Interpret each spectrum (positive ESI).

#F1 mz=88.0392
64.060:5 70.065:18 71.013:100[C3H3O2+ (NH3 lost)] 88.040:24[C3H6NO2+ precursor]
Annotation: Composition C3H6NO2+; not identified further. Elutes at 207 s. CE 53.

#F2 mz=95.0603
54.034:100[C3H4N+ (C2H3N lost)] 55.042:3
Annotation: Composition C5H7N2+; not identified further. Elutes at 210 s. CE 53.

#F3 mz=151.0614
54.034:1[C3H4N+ (C3H3N3O lost)] 55.029:6[C2H3N2+ (C4H4N2O lost)] 66.021:1 67.029:2[C3H3N2+ (C3H4N2O lost)] 69.045:3[C3H5N2+ (C3H2N2O lost)] 79.029:2[C4H3N2+ (C2H4N2O lost)] 81.045:3[C4H5N2+ (C2H2N2O lost)] 82.040:4[C3H4N3+ (C3H3NO lost)] 89.895:1 94.040:4[C4H4N3+ (C2H3NO lost)] 96.056:1[C4H6N3+ (C2HNO lost)] 106.040:4[C5H4N3+ (CH3NO lost)] 108.056:2[C5H6N3+ (HNCO lost)] 110.035:14[C4H4N3O+ (C2H3N lost)] 124.051:4[C5H6N3O+ (HCN lost)] 133.051:6[C6H5N4+ (H2O lost)] 151.062:100[C6H7N4O+ precursor]
Annotation: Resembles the [M+H]+ spectrum of Hypoxanthine (O=c1[nH]cnc2[nH]cnc12, m/z 137.0458); the precursor differs by +CH2. Likely C6H6N4O, observed as [M+H]+. Treat the relationship as a lead only. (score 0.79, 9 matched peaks). Elutes at 210 s. CE 53.

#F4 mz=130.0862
57.070:15[C4H9+ (C2H3NO2 lost)] 60.056:2 70.029:3 70.065:3 71.013:87[C3H3O2+ (C3H9N lost)] 71.060:2 74.096:12[C4H12N+ (C2O2 lost)] 84.044:3 84.081:10[C5H10N+ (CH2O2 lost)] 85.040:3 88.039:100[C3H6NO2+ (C3H6 lost)] 92.002:2 112.076:2
Annotation: C6H12NO2+; most likely C6H11NO2 as [M+H]+. No structure assigned. Elutes at 213 s. CE 53.
Possible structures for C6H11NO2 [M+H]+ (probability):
0.09 CC(C)NC(=O)C=CO (in silico)
0.03 3-propoxyprop-2-enamide, CCCOC=CC(N)=O
0.03 3-hydroxy-N-propylprop-2-enamide, CCCNC(=O)C=CO
0.85 other

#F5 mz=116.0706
70.029:4[C3H4NO+ (C2H6O lost)] 70.065:100[C4H8N+ (CH2O2 lost)] 71.013:65[C3H3O2+ (C2H7N lost)] 88.039:67[C3H6NO2+ (C2H4 lost)] 92.004:12 116.071:26[C5H10NO2+ precursor]
Annotation: C5H10NO2+; most likely C5H9NO2 as [M+H]+. No structure assigned. Elutes at 214 s. CE 53.

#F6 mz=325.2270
56.050:3 58.065:10[C3H8N+] 65.039:19[C5H5+] 66.042:5 70.065:5[C4H8N+] 84.081:19[C5H10N+] 85.084:6 86.096:45[C5H12N+] 87.100:16 91.054:100[C7H7+ benzyl/tropylium] 92.000:4 92.005:5 92.058:49 110.097:3 234.169:9
Annotation: [M]+ of C21H29N2O: Denatonium, CC[N+](CC)(CC(=O)Nc1c(C)cccc1C)Cc1ccccc1. Likely class: Carboxylic acids and derivatives. Elutes at 217 s. CE 53.
Possible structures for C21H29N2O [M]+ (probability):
0.92 Denatonium, CC[N+](CC)(CC(=O)Nc1c(C)cccc1C)Cc1ccccc1
0.08 other

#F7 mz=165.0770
54.034:3[C3H4N+] 55.030:2[C2H3N2+] 69.045:7[C3H5N2+ (C4H4N2O lost)] 77.091:7 81.045:8[C4H5N2+ (C3H4N2O lost)] 92.002:3 96.056:4[C4H6N3+ (C3H3NO lost)] 108.056:7[C5H6N3+ (C2H3NO lost)] 123.028:2 124.051:9[C5H6N3O+ (C2H3N lost)] 124.059:4 126.066:3[C5H8N3O+ (C2HN lost)] 144.929:3 165.077:100[C7H9N4O+ precursor]
Annotation: Composition C7H9N4O+; not identified further. Likely class: Imidazopyrimidines. Elutes at 220 s. CE 53.

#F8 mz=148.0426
58.995:100[C2H3S+ (C3H7NO2 lost)] 59.995:14 59.999:63 67.023:8 77.025:11 85.011:15[C4H5S+ (CH5NO2 lost)] 86.014:39 86.990:13[C3H3OS+ (C2H7NO lost)] 87.993:15 92.003:12 103.041:18 126.926:10 132.020:22
Annotation: Composition C5H10NO2S+; not identified further. Elutes at 220 s. CE 53.

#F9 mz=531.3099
55.055:15[C4H7+] 67.055:27[C5H7+] 79.054:34[C6H7+] 81.070:29[C6H9+] 91.054:43[C7H7+] 91.059:9 92.000:18[C4N2O+•] 92.006:22 93.070:19[C7H9+] 95.049:19[C6H7O+] 95.086:23[C7H11+] 105.070:31[C8H9+] 108.011:12[C2H6NO2S+] 119.086:26[C9H11+] 126.022:100[C2H8NO3S+] 128.062:18[C10H8+•] 129.070:10[C10H9+] 131.086:16[C10H11+] 142.079:10[C11H10+•] 143.086:15[C11H11+] 152.813:10 157.101:15[C12H13+] 159.116:11[C12H15+] 166.077:10 175.112:12[C12H15O+] 183.118:10 225.163:14 228.921:10 496.272:71[C26H42NO6S+ (H2O + NH3 lost)] 514.284:90[C26H44NO7S+ (NH3 lost)] 516.814:10 531.311:72[C26H47N2O7S+ precursor]
Annotation: Level 4: C26H43NO7S | [M+NH4]+. Elutes at 224 s. CE 53.

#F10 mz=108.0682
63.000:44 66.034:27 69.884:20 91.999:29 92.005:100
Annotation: Unknown. Elutes at 224 s. CE 53.

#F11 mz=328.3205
56.050:4[C3H6N+] 57.070:15[C4H9+] 57.893:5 68.027:6 69.070:6[C5H9+] 70.065:14[C4H8N+] 72.081:85[C4H10N+] 90.091:14[C4H12NO+] 92.004:18 99.044:11[C5H7O2+] 99.945:5 130.078:7 248.844:8 283.263:19[C18H35O2+ (C2H7N lost)] 328.321:100[C20H42NO2+ precursor]
Annotation: C20H42NO2+; most likely C20H41NO2 as [M+H]+. No structure assigned. Likely class: Fatty Acyls. Elutes at 224 s. CE 53.
Possible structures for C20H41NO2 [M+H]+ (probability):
0.16 2-(dimethylamino)ethyl hexadecanoate, CCCCCCCCCCCCCCCC(=O)OCCN(C)C
0.09 1-(dimethylamino)ethyl hexadecanoate, CCCCCCCCCCCCCCCC(=O)OC(C)N(C)C
0.75 other

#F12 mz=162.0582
56.951:5 58.065:100[C3H8N+] 58.995:88[C2H3S+] 73.011:32[C3H5S+ (C3H7NO2 lost)] 76.021:7[C2H6NS+ (C4H6O2 lost)] 86.990:9[C3H3OS+ (C3H9NO lost)] 87.946:6 92.005:11 99.026:27[C5H7S+ (CH5NO2 lost)] 105.000:9[C3H5O2S+ (C3H7N lost)] 116.053:17[C5H10NS+ (CH2O2 lost)] 141.017:7 145.032:20[C6H9O2S+ (NH3 lost)] 162.058:39[C6H12NO2S+ precursor]
Annotation: C6H12NO2S+; most likely C6H11NO2S as [M+H]+. No structure assigned. Likely class: Carboxylic acids and derivatives. Elutes at 227 s. CE 53.
Possible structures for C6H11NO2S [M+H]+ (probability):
0.29 CC1(C)NC(C(=O)O)CS1
0.24 2-ethyl-1,3-thiazolidine-4-carboxylic acid, CCC1NC(C(=O)O)CS1
0.04 6-methylthiomorpholine-3-carboxylic acid, CC1CNC(C(=O)O)CS1
0.43 other

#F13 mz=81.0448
53.998:47 54.034:100[C3H4N+ (HCN lost)] 67.029:2 73.068:2 74.965:2 81.045:56[C4H5N2+ precursor]
Annotation: C4H5N2+; most likely C4H4N2 as [M+H]+. No structure assigned. Elutes at 230 s. CE 53.
Possible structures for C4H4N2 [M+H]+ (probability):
0.30 Pyrimidine, c1cncnc1
0.17 Pyrazine, c1cnccn1
0.09 Succinonitrile, N#CCCC#N
0.08 Pyridazine, c1ccnnc1
0.06 cyclobut-3-ene-1,2-diimine, N=c1ccc1=N
0.30 other

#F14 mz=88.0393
70.065:22 71.013:100[C3H3O2+ (NH3 lost)] 88.039:26[C3H6NO2+ precursor]
Annotation: Composition C3H6NO2+; not identified further. Elutes at 230 s. CE 53.

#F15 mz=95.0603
54.034:100[C3H4N+ (C2H3N lost)] 55.042:3 95.061:2[C5H7N2+ precursor]
Annotation: Composition C5H7N2+; not identified further. Elutes at 233 s. CE 53.

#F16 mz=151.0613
55.029:6[C2H3N2+ (C4H4N2O lost)] 67.029:1[C3H3N2+ (C3H4N2O lost)] 69.045:2[C3H5N2+ (C3H2N2O lost)] 79.029:3[C4H3N2+ (C2H4N2O lost)] 81.045:3[C4H5N2+ (C2H2N2O lost)] 82.040:4[C3H4N3+ (C3H3NO lost)] 94.040:4[C4H4N3+ (C2H3NO lost)] 96.056:2[C4H6N3+ (C2HNO lost)] 106.040:4[C5H4N3+ (CH3NO lost)] 108.056:3[C5H6N3+ (HNCO lost)] 110.035:12[C4H4N3O+ (C2H3N lost)] 112.051:1 124.051:2[C5H6N3O+ (HCN lost)] 126.066:1 133.051:8[C6H5N4+ (H2O lost)] 151.062:100[C6H7N4O+ precursor]
Annotation: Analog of Hypoxanthine (O=c1[nH]cnc2[nH]cnc12); mass difference +14.0157, +CH2. That gives C6H6N4O ([M+H]+). The link is tentative. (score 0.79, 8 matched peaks). Elutes at 233 s. CE 53.

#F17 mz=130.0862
53.002:5[C3HO+ (C3H11NO lost)] 57.070:100[C4H9+ (C2H3NO2 lost)] 71.013:64[C3H3O2+ (C3H9N lost)] 74.096:63[C4H12N+ (C2O2 lost)] 84.044:2 84.081:6[C5H10N+ (CH2O2 lost)] 88.039:77[C3H6NO2+ (C3H6 lost)] 130.087:2[C6H12NO2+ precursor]
Annotation: C6H12NO2+; most likely C6H11NO2 as [M+H]+. No structure assigned. Elutes at 236 s. CE 53.
Possible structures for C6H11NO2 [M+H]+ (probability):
0.09 CC(C)NC(=O)C=CO (in silico)
0.03 3-propoxyprop-2-enamide, CCCOC=CC(N)=O
0.03 3-hydroxy-N-propylprop-2-enamide, CCCNC(=O)C=CO
0.85 other

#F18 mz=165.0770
54.034:4[C3H4N+] 55.029:3[C2H3N2+] 59.068:2 67.029:2[C3H3N2+ (C4H6N2O lost)] 69.045:7[C3H5N2+ (C4H4N2O lost)] 77.091:4 80.049:3[C5H6N+ (C2H3N3O lost)] 81.045:7[C4H5N2+ (C3H4N2O lost)] 96.055:4[C4H6N3+ (C3H3NO lost)] 108.056:6[C5H6N3+ (C2H3NO lost)] 123.043:2[C5H5N3O+•] 124.051:10[C5H6N3O+ (C2H3N lost)] 126.066:3[C5H8N3O+ (C2HN lost)] 165.077:100[C7H9N4O+ precursor]
Annotation: Composition C7H9N4O+; not identified further. Likely class: Imidazopyrimidines. Elutes at 243 s. CE 53.

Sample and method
MS platform: Thermo Q Exactive Orbitrap
Preparation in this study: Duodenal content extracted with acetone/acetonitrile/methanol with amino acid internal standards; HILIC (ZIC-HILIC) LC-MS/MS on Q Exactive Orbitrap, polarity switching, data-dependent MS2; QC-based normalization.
Run type: pooled QC
Sample: sample source: Quality Control; treatment group: Quality Control; chromatography: HILIC; Merck SeQuant ZIC-HILIC (150 x 2.1 mm, 5 µm)
Dataset: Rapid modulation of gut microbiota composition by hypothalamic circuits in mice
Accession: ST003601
